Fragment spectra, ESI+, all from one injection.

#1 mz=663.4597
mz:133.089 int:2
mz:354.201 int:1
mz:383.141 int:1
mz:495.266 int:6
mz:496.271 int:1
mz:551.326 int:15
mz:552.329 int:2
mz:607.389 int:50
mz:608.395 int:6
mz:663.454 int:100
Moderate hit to Tris(2,4-di-tert-butylphenyl)phosphate, CC(C)(C)c1ccc(OP(=O)(Oc2ccc(C(C)(C)C)cc2C(C)(C)C)Oc2ccc(C(C)(C)C)cc2C(C)(C)C)c(C(C)(C)C)c1; C42H63O4P as [M+H]+. The formula is firmer than the structure. Elutes at 12.7 min.
Annotated peaks: 663.454 C42H64O4P+ (precursor); 607.389 C38H56O4P+ (loss of C4H8); 551.326 C34H48O4P+ (loss of C8H16); 495.266 C30H40O4P+ (loss of C12H24)

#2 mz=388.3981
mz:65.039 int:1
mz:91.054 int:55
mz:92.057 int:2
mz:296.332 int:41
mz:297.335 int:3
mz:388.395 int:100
N-Benzyldimethylstearyl ammonium, CCCCCCCCCCCCCCCCCC[N+](C)(C)Cc1ccccc1 or a close isomer (C27H50N, [M]+). Likely class: Benzene and substituted derivatives. Elutes at 12.9 min.
Annotated peaks: 388.395 C27H50N+ (precursor); 91.054 C7H7+
Structure candidates for C27H50N [M]+, most likely first: N-Benzyldimethylstearyl ammonium, CCCCCCCCCCCCCCCCCC[N+](C)(C)Cc1ccccc1 (0.96); something else (0.04)

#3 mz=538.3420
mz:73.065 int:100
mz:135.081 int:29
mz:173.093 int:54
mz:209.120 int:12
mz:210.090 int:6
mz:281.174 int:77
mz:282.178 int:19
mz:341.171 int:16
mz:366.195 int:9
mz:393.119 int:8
C29H48NO8+; most likely C29H44O8 as [M+NH4]+. No structure assigned. Likely class: Benzene and substituted derivatives. Elutes at 12.2 min.
Annotated peaks: 281.174 C16H25O4+; 209.120 C15H15N+•; 135.081 C9H11O+; 73.065 C4H9O+
Structure candidates for C29H44O8 [M+NH4]+, most likely first: COCC(C)OCC(O)COc1ccc(C(C)(C)c2ccc(OCC(O)COC(C)COC)cc2)cc1 (in silico) (0.20); something else (0.80)

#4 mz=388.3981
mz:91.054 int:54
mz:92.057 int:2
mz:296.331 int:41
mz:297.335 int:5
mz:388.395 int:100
N-Benzyldimethylstearyl ammonium, CCCCCCCCCCCCCCCCCC[N+](C)(C)Cc1ccccc1 or a close isomer (C27H50N, [M]+). Likely class: Benzene and substituted derivatives. Elutes at 12.4 min.
Annotated peaks: 388.395 C27H50N+ (precursor); 296.331 C20H42N+ (loss of C7H8); 91.054 C7H7+
Structure candidates for C27H50N [M]+, most likely first: N-Benzyldimethylstearyl ammonium, CCCCCCCCCCCCCCCCCC[N+](C)(C)Cc1ccccc1 (0.96); something else (0.04)

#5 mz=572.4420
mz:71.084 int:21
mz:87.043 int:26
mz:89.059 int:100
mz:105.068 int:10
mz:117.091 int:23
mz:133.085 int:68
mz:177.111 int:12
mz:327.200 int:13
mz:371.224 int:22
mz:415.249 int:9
C28H62NO10+; most likely C28H58O10 as [M+NH4]+. No structure assigned. Elutes at 12.8 min.
Annotated peaks: 327.200 C14H31O8+; 177.111 C8H17O4+; 133.085 C6H13O3+; 117.091 C6H13O2+; 89.059 C4H9O2+; 87.043 C4H7O2+
Structure candidates for C28H58O10 [M+NH4]+, most likely first: CCCCCCCCCCOCCOCCOCCOCCOCCOCCOCCOCCOCCO (0.07); CCCCCCC(CCC)OCCOCCOCCOCCOCCOCCOCCOCCOCCO (0.05); CCCCCCCCC(C)OCCOCCOCCOCCOCCOCCOCCOCCOCCO (in silico) (0.04); something else (0.84)

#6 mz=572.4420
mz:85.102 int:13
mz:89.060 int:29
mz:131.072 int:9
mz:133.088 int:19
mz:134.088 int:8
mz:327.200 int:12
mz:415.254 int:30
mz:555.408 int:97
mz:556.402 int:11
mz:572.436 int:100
The ion is C28H62NO10+. Likely class: Organooxygen compounds. Elutes at 12.3 min.
Annotated peaks: 572.436 C28H62NO10+ (precursor); 555.408 C28H59O10+ (loss of NH3); 415.254 C18H39O10+ (loss of C10H23N); 327.200 C14H31O8+; 89.060 C4H9O2+

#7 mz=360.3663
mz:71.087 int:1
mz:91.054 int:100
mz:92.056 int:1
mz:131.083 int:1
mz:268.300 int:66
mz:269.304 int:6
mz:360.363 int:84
Cetalkonium, CCCCCCCCCCCCCCCC[N+](C)(C)Cc1ccccc1 or a close isomer (C25H46N, [M]+). Likely class: Benzene and substituted derivatives. Elutes at 12.2 min.
Annotated peaks: 360.363 C25H46N+ (precursor); 268.300 C18H38N+ (loss of C7H8); 91.054 C7H7+
Structure candidates for C25H46N [M]+, most likely first: Cetalkonium, CCCCCCCCCCCCCCCC[N+](C)(C)Cc1ccccc1 (0.97); something else (0.03)

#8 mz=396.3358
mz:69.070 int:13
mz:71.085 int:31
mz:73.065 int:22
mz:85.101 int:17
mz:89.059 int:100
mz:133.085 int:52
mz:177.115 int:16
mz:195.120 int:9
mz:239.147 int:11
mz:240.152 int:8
C20H46NO6+; most likely C20H42O6 as [M+NH4]+. No structure assigned. Likely class: Organooxygen compounds. Elutes at 12.7 min.
Annotated peaks: 133.085 C6H13O3+; 89.059 C4H9O2+; 85.101 C6H13+; 73.065 C4H9O+; 71.085 C5H11+; 69.070 C5H9+
Structure candidates for C20H42O6 [M+NH4]+, most likely first: 2-[2-[2-[2-(2-decoxyethoxy)ethoxy]ethoxy]ethoxy]ethanol, CCCCCCCCCCOCCOCCOCCOCCOCCO (0.52); CCCCC(C)CCCCOCCOCCOCCOCCOCCO (0.06); CCCCCCC(C)CCOCCOCCOCCOCCOCCO (0.05); CC(C)CCCCCCCOCCOCCOCCOCCOCCO (0.04); CCCCCC(C)CCCOCCOCCOCCOCCOCCO (0.04); something else (0.29)

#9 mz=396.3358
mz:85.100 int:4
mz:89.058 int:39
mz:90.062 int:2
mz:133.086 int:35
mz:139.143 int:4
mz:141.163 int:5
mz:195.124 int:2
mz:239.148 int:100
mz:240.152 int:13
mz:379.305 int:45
C20H46NO6+; most likely C20H42O6 as [M+NH4]+. No structure assigned. Likely class: Organooxygen compounds. Elutes at 12.5 min.
Annotated peaks: 379.305 C20H43O6+ (loss of NH3); 239.148 C10H23O6+ (loss of C10H23N); 141.163 C10H21+; 133.086 C6H13O3+; 85.100 C6H13+
Structure candidates for C20H42O6 [M+NH4]+, most likely first: 2-[2-[2-[2-(2-decoxyethoxy)ethoxy]ethoxy]ethoxy]ethanol, CCCCCCCCCCOCCOCCOCCOCCOCCO (0.55); CCCCC(C)CCCCOCCOCCOCCOCCOCCO (0.06); CCCCCC(CCC)COCCOCCOCCOCCOCCO (0.04); something else (0.35)

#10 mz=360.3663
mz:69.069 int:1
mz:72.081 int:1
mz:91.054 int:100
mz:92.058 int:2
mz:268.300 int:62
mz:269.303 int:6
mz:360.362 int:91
Cetalkonium, CCCCCCCCCCCCCCCC[N+](C)(C)Cc1ccccc1 or a close isomer (C25H46N, [M]+). Likely class: Benzene and substituted derivatives. Elutes at 12.4 min.
Annotated peaks: 360.362 C25H46N+ (precursor); 268.300 C18H38N+ (loss of C7H8); 91.054 C7H7+
Structure candidates for C25H46N [M]+, most likely first: Cetalkonium, CCCCCCCCCCCCCCCC[N+](C)(C)Cc1ccccc1 (0.97); something else (0.03)

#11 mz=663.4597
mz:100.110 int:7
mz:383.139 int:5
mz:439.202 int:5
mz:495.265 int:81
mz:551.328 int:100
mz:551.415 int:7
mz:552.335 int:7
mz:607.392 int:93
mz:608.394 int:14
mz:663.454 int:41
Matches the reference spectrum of Tris(2,4-di-tert-butylphenyl)phosphate. Formula C42H63O4P, ion [M+H]+, structure c1(C(C)(C)C)cc(C(C)(C)C)ccc1OP(=O)(Oc1ccc(C(C)(C)C)cc1C(C)(C)C)Oc1ccc(C(C)(C)C)cc1C(C)(C)C. Class: Organic acids and derivatives > Organic phosphoric acids and derivatives. Elutes at 12.7 min.
Annotated peaks: 663.454 C42H64O4P+ (precursor); 551.328 C34H48O4P+ (loss of C8H16); 495.265 C30H40O4P+ (loss of C12H24); 439.202 C26H32O4P+; 383.139 C22H24O4P+

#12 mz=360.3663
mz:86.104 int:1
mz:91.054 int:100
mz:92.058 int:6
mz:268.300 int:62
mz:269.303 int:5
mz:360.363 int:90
Cetalkonium, CCCCCCCCCCCCCCCC[N+](C)(C)Cc1ccccc1 or a close isomer (C25H46N, [M]+). Elutes at 12.7 min.
Annotated peaks: 360.363 C25H46N+ (precursor); 268.300 C18H38N+ (loss of C7H8); 91.054 C7H7+
Structure candidates for C25H46N [M]+, most likely first: Cetalkonium, CCCCCCCCCCCCCCCC[N+](C)(C)Cc1ccccc1 (0.96); something else (0.04)

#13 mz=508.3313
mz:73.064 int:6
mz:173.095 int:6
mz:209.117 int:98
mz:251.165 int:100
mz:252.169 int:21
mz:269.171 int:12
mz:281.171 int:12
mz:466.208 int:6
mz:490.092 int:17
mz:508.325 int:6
The ion is C28H46NO7+. Likely class: Benzene and substituted derivatives. Elutes at 12.6 min.
Annotated peaks: 508.325 C28H46NO7+ (precursor); 251.165 C18H21N+•; 209.117 C12H17O3+; 173.095 C12H13O+; 73.064 C4H9O+

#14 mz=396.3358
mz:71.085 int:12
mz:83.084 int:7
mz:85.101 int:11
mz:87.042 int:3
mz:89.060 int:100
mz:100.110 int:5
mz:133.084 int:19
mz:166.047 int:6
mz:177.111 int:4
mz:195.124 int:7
C20H46NO6+; most likely C20H42O6 as [M+NH4]+. No structure assigned. Likely class: Organooxygen compounds. Elutes at 12.2 min.
Annotated peaks: 89.060 C4H9O2+; 85.101 C6H13+; 83.084 C6H11+; 71.085 C5H11+
Structure candidates for C20H42O6 [M+NH4]+, most likely first: 2-[2-[2-[2-(2-decoxyethoxy)ethoxy]ethoxy]ethoxy]ethanol, CCCCCCCCCCOCCOCCOCCOCCOCCO (0.52); CCCCC(C)CCCCOCCOCCOCCOCCOCCO (0.06); CCCCCCC(C)CCOCCOCCOCCOCCOCCO (0.05); CC(C)CCCCCCCOCCOCCOCCOCCOCCO (0.04); CCCCCC(C)CCCOCCOCCOCCOCCOCCO (0.04); something else (0.29)

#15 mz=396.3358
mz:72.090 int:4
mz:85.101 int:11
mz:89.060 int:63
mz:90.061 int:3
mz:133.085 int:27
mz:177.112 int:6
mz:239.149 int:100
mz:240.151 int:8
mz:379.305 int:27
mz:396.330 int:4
C20H46NO6+; most likely C20H42O6 as [M+NH4]+. No structure assigned. Likely class: Organooxygen compounds. Elutes at 12.7 min.
Annotated peaks: 396.330 C20H46NO6+ (precursor); 379.305 C20H43O6+ (loss of NH3); 239.149 C10H23O6+ (loss of C10H23N); 177.112 C8H17O4+; 133.085 C6H13O3+; 89.060 C4H9O2+; 85.101 C6H13+
Structure candidates for C20H42O6 [M+NH4]+, most likely first: 2-[2-[2-[2-(2-decoxyethoxy)ethoxy]ethoxy]ethoxy]ethanol, CCCCCCCCCCOCCOCCOCCOCCOCCO (0.55); CCCCC(C)CCCCOCCOCCOCCOCCOCCO (0.06); CCCCCC(CCC)COCCOCCOCCOCCOCCO (0.04); something else (0.35)

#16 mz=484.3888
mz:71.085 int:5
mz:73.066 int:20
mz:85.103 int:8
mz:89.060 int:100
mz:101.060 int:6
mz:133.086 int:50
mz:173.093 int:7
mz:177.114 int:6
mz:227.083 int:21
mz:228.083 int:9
C24H54NO8+; most likely C24H50O8 as [M+NH4]+. No structure assigned. Elutes at 12.6 min.
Annotated peaks: 133.086 C6H13O3+; 101.060 C5H9O2+; 89.060 C4H9O2+; 71.085 C5H11+
Structure candidates for C24H50O8 [M+NH4]+, most likely first: CCCCCCCCCCOCCOCCOCCOCCOCCOCCOCCO (0.30); CCCCCC(CCC)COCCOCCOCCOCCOCCOCCOCCO (0.05); CCCCCCCCC(C)OCCOCCOCCOCCOCCOCCOCCO (in silico) (0.04); something else (0.61)

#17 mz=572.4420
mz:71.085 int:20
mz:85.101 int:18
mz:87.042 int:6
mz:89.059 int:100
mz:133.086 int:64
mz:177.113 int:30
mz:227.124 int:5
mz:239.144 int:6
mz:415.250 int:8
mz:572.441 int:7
C28H62NO10+; most likely C28H58O10 as [M+NH4]+. No structure assigned. Likely class: Organooxygen compounds. Elutes at 12.5 min.
Annotated peaks: 572.441 C28H62NO10+ (precursor); 133.086 C6H13O3+; 89.059 C4H9O2+; 85.101 C6H13+; 71.085 C5H11+
Structure candidates for C28H58O10 [M+NH4]+, most likely first: CCCCCCCCCCOCCOCCOCCOCCOCCOCCOCCOCCOCCO (0.53); CC(C)CCCCCCCOCCOCCOCCOCCOCCOCCOCCOCCOCCO (0.04); something else (0.43)

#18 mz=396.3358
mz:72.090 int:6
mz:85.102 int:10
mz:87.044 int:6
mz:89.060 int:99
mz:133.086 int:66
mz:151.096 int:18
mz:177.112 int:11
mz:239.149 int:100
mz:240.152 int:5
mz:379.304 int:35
C20H46NO6+; most likely C20H42O6 as [M+NH4]+. No structure assigned. Likely class: Organooxygen compounds. Elutes at 13.0 min.
Annotated peaks: 379.304 C20H43O6+ (loss of NH3); 239.149 C10H23O6+ (loss of C10H23N); 177.112 C8H17O4+; 151.096 C6H15O4+; 133.086 C6H13O3+; 89.060 C4H9O2+; 87.044 C4H7O2+; 85.102 C6H13+
Structure candidates for C20H42O6 [M+NH4]+, most likely first: 2-[2-[2-[2-(2-decoxyethoxy)ethoxy]ethoxy]ethoxy]ethanol, CCCCCCCCCCOCCOCCOCCOCCOCCO (0.56); CCCCC(C)CCCCOCCOCCOCCOCCOCCO (0.06); CCCCCC(CCC)COCCOCCOCCOCCOCCO (0.04); something else (0.34)

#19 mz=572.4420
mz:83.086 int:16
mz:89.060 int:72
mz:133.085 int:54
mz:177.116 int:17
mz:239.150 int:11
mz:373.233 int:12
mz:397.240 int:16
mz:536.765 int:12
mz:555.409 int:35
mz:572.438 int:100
C28H62NO10+; most likely C28H58O10 as [M+NH4]+. No structure assigned. Elutes at 12.8 min.
Annotated peaks: 572.438 C28H62NO10+ (precursor); 555.409 C28H59O10+ (loss of NH3); 133.085 C6H13O3+; 89.060 C4H9O2+
Structure candidates for C28H58O10 [M+NH4]+, most likely first: CCCCCCCCCCOCCOCCOCCOCCOCCOCCOCCOCCOCCO (0.38); something else (0.62)

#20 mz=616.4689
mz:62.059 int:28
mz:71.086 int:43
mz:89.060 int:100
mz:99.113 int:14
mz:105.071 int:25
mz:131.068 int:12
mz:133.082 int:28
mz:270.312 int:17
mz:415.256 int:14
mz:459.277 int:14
The ion is C30H66NO11+. Elutes at 12.3 min.
Annotated peaks: 89.060 C4H9O2+; 71.086 C5H11+

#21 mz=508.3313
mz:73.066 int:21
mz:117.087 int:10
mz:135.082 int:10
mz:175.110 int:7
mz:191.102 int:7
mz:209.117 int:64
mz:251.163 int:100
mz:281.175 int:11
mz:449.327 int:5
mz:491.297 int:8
C28H46NO7+; most likely C28H42O7 as [M+NH4]+. No structure assigned. Likely class: Benzene and substituted derivatives. Elutes at 12.0 min.
Annotated peaks: 251.163 C15H23O3+; 209.117 C12H17O3+; 73.066 C4H9O+
Structure candidates for C28H42O7 [M+NH4]+, most likely first: COCC(C)OCC(O)COc1ccc(C(C)(C)c2ccc(OCC(O)COC(C)C)cc2)cc1 (in silico) (0.16); something else (0.84)

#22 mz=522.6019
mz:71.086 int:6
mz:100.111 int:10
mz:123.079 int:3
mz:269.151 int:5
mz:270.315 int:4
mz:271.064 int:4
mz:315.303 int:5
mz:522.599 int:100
The ion is C36H76N+. Likely class: Organonitrogen compounds. Elutes at 13.0 min.
Annotated peaks: 522.599 C36H76N+ (precursor); 270.315 C18H40N+; 100.111 C6H14N+; 71.086 C5H11+

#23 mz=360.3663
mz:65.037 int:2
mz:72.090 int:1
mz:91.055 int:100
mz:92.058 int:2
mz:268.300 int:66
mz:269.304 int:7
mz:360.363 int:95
Cetalkonium, CCCCCCCCCCCCCCCC[N+](C)(C)Cc1ccccc1 or a close isomer (C25H46N, [M]+). Elutes at 13.0 min.
Annotated peaks: 360.363 C25H46N+ (precursor); 268.300 C18H38N+ (loss of C7H8); 91.055 C7H7+
Structure candidates for C25H46N [M]+, most likely first: Cetalkonium, CCCCCCCCCCCCCCCC[N+](C)(C)Cc1ccccc1 (0.97); something else (0.03)

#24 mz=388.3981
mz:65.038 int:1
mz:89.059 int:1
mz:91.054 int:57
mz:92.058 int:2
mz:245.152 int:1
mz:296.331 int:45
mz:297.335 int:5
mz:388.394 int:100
N-Benzyldimethylstearyl ammonium, CCCCCCCCCCCCCCCCCC[N+](C)(C)Cc1ccccc1 or a close isomer (C27H50N, [M]+). Elutes at 12.2 min.
Annotated peaks: 388.394 C27H50N+ (precursor); 296.331 C20H42N+ (loss of C7H8); 91.054 C7H7+
Structure candidates for C27H50N [M]+, most likely first: N-Benzyldimethylstearyl ammonium, CCCCCCCCCCCCCCCCCC[N+](C)(C)Cc1ccccc1 (0.96); something else (0.04)

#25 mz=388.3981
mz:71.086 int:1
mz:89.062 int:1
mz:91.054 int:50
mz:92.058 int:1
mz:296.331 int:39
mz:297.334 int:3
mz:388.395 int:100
N-Benzyldimethylstearyl ammonium, CCCCCCCCCCCCCCCCCC[N+](C)(C)Cc1ccccc1 or a close isomer (C27H50N, [M]+). Likely class: Benzene and substituted derivatives. Elutes at 12.7 min.
Annotated peaks: 388.395 C27H50N+ (precursor); 296.331 C20H42N+ (loss of C7H8); 91.054 C7H7+
Structure candidates for C27H50N [M]+, most likely first: N-Benzyldimethylstearyl ammonium, CCCCCCCCCCCCCCCCCC[N+](C)(C)Cc1ccccc1 (0.96); something else (0.04)

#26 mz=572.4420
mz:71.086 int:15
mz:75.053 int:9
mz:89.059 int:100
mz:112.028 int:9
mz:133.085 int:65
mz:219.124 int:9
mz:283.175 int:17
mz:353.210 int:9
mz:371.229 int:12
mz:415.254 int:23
C28H62NO10+; most likely C28H58O10 as [M+NH4]+. No structure assigned. Elutes at 12.3 min.
Annotated peaks: 415.254 C18H39O10+ (loss of C10H23N); 283.175 C12H27O7+; 133.085 C6H13O3+; 89.059 C4H9O2+; 71.086 C5H11+
Structure candidates for C28H58O10 [M+NH4]+, most likely first: CCCCCCCCCCOCCOCCOCCOCCOCCOCCOCCOCCOCCO (0.07); CCCCCCC(CCC)OCCOCCOCCOCCOCCOCCOCCOCCOCCO (0.05); CCCCCCCCC(C)OCCOCCOCCOCCOCCOCCOCCOCCOCCO (in silico) (0.04); something else (0.84)

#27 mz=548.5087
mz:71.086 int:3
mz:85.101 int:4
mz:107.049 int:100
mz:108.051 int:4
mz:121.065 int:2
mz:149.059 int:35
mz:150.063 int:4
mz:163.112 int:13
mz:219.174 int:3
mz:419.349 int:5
Irganox 1076, CCCCCCCCCCCCCCCCCCOC(=O)CCc1cc(C(C)(C)C)c(O)c(C(C)(C)C)c1 or a close isomer (C35H62O3, [M+NH4]+). Likely class: Fatty Acyls. Elutes at 12.2 min.
Annotated peaks: 163.112 C11H15O+; 149.059 C9H9O2+; 107.049 C7H7O+
Structure candidates for C35H62O3 [M+NH4]+, most likely first: Irganox 1076, CCCCCCCCCCCCCCCCCCOC(=O)CCc1cc(C(C)(C)C)c(O)c(C(C)(C)C)c1 (0.40); something else (0.60)

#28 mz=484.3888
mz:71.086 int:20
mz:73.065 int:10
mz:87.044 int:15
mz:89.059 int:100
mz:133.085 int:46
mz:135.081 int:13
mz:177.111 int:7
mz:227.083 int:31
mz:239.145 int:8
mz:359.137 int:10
C24H54NO8+; most likely C24H50O8 as [M+NH4]+. No structure assigned. Likely class: Organooxygen compounds. Elutes at 12.9 min.
Annotated peaks: 177.111 C8H17O4+; 133.085 C6H13O3+; 89.059 C4H9O2+; 87.044 C4H7O2+; 73.065 C4H9O+; 71.086 C5H11+
Structure candidates for C24H50O8 [M+NH4]+, most likely first: CCCCCCCCCCOCCOCCOCCOCCOCCOCCOCCO (0.30); CCCCCC(CCC)COCCOCCOCCOCCOCCOCCOCCO (0.05); CCCCCCCCC(C)OCCOCCOCCOCCOCCOCCOCCO (in silico) (0.04); something else (0.61)

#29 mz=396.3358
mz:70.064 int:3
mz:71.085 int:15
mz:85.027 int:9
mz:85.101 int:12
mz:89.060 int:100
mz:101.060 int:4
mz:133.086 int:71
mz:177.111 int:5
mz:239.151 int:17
C20H46NO6+; most likely C20H42O6 as [M+NH4]+. No structure assigned. Likely class: Organooxygen compounds. Elutes at 13.0 min.
Annotated peaks: 133.086 C6H13O3+; 89.060 C4H9O2+; 85.101 C6H13+; 71.085 C5H11+
Structure candidates for C20H42O6 [M+NH4]+, most likely first: 2-[2-[2-[2-(2-decoxyethoxy)ethoxy]ethoxy]ethoxy]ethanol, CCCCCCCCCCOCCOCCOCCOCCOCCO (0.54); CCCCC(C)CCCCOCCOCCOCCOCCOCCO (0.06); CCCCCC(CCC)COCCOCCOCCOCCOCCO (0.04); something else (0.36)

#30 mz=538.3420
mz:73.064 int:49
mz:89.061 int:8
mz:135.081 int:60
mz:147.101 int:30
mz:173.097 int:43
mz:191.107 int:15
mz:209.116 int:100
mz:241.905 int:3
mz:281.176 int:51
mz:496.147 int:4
The ion is C29H48NO8+. Likely class: Benzene and substituted derivatives. Elutes at 12.5 min.
Annotated peaks: 281.176 C19H23NO+•; 209.116 C12H17O3+; 191.107 C12H15O2+; 173.097 C12H13O+; 147.101 C7H15O3+; 135.081 C9H11O+; 73.064 C4H9O+

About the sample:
Mass spectrometer: 6560 Q-TOF LC/MS
Study design: Untargeted LC-HRMS lipidomics platform applied to zebrafish liver tissue.
Sample: run type: pooled QC
Data set: Lipidomics of zebrafish liver tissues
